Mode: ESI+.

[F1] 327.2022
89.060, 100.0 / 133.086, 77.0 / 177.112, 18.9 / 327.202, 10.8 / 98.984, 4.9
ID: The ion is C14H31O8+. Confidence 1.00.
Peaks:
m/z 89.060 C4H9O2+
m/z 133.086 C6H13O3+ (loss of C8H18O5)
m/z 177.112 C8H17O4+ (loss of C6H14O4)
m/z 327.202 C14H31O8+ precursor

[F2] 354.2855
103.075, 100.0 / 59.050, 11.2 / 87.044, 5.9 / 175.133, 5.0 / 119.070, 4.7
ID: Ion C17H40NO6+, likely [M+NH4]+ of C17H36O6; structure open. Class: Organooxygen compounds. Confidence 0.94.
Peaks:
m/z 59.050 C3H7O+
m/z 87.044 C4H7O2+
m/z 103.075 C5H11O2+
m/z 119.070 C5H11O3+
m/z 175.133 C9H19O3+ (loss of C8H21NO3)
Possible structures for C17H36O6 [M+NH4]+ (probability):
0.42 CCCCOCCOCCOCOCCOCCOCCCC
0.58 none of these

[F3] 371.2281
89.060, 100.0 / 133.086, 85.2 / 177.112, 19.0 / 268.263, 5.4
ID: Octaethylene glycol, OCCOCCOCCOCCOCCOCCOCCOCCO; C16H34O9, [M+H]+. No standard was run. Class: Organooxygen compounds. Confidence 0.92.
Peaks:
m/z 89.060 C4H9O2+ (*CCOCCO)
m/z 133.086 C6H13O3+ (*CCOCCOCCO)
m/z 177.112 C8H17O4+ (*CCOCCOCCOCCO)
Possible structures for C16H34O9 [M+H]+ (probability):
0.92 Octaethylene glycol, OCCOCCOCCOCCOCCOCCOCCOCCO
0.08 none of these

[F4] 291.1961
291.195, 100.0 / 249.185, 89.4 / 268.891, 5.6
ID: The ion is C18H27O3+. Confidence 0.93.
Peaks:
m/z 249.185 C16H25O2+ (loss of C2H2O)
m/z 291.195 C18H27O3+ precursor

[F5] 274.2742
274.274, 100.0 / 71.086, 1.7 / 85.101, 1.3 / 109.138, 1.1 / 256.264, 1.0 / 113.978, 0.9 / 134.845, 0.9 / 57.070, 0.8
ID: The ion is C16H36NO2+. Confidence 0.99.
Peaks:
m/z 57.070 C4H9+
m/z 71.086 C5H11+
m/z 85.101 C6H13+ (loss of C10H23NO2)
m/z 256.264 C16H34NO+ (loss of H2O)
m/z 274.274 C16H36NO2+ precursor

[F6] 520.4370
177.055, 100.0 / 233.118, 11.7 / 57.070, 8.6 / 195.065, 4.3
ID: Ion C32H58NO4+, likely [M+NH4]+ of C32H54O4; structure open. Confidence 0.99.
Peaks:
m/z 57.070 C4H9+
m/z 177.055 C10H9O3+
m/z 195.065 C10H11O4+
m/z 233.118 C14H17O3+

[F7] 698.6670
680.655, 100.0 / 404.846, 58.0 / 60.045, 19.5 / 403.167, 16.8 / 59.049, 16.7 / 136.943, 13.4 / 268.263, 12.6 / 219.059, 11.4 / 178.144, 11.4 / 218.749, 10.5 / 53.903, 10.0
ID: Ion C43H88NO5+, likely [M+H]+ of C43H87NO5; structure open. Class: Sphingolipids. Confidence 0.94.
Peaks:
m/z 59.049 C3H7O+
m/z 60.045 C2H6NO+
m/z 178.144 C8H20NO3+
m/z 268.263 C17H34NO+
m/z 680.655 C43H86NO4+ (loss of H2O)

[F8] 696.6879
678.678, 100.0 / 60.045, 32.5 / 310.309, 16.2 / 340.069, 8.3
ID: Ion C44H90NO4+, likely [M+H]+ of C44H89NO4; structure open. Class: Sphingolipids. Confidence 0.99.
Peaks:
m/z 60.045 C2H6NO+
m/z 678.678 C44H88NO3+ (loss of H2O)

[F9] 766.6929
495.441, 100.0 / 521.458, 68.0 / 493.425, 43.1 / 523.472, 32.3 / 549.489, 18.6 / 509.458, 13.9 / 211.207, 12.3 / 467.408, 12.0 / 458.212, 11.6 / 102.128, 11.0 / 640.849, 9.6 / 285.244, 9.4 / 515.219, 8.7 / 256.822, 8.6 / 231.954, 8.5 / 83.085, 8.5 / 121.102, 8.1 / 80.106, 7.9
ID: The ion is C47H92NO6+. Class: Glycerolipids. Confidence 1.00.
Peaks:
m/z 83.085 C6H11+
m/z 121.102 C9H13+
m/z 493.425 C31H57O4+
m/z 495.441 C31H59O4+
m/z 509.458 C32H61O4+
m/z 521.458 C33H61O4+
m/z 523.472 C33H63O4+
m/z 549.489 C35H65O4+

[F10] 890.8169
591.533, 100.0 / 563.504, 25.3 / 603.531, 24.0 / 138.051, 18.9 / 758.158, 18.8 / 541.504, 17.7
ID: Best ion formula, uncertain: C56H108NO6+.
Peaks:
m/z 563.504 C36H67O4+
m/z 591.533 C38H71O4+

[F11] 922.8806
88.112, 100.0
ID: The ion is C58H116NO6+. Confidence 0.94.

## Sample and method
Organism: Homo sapiens
Acquired on: Thermo Q Exactive Orbitrap
Method: positive polarity, reversed-phase C18
Extract: butanol-methanol (1:1)
Material: LNCaP AI cells
Run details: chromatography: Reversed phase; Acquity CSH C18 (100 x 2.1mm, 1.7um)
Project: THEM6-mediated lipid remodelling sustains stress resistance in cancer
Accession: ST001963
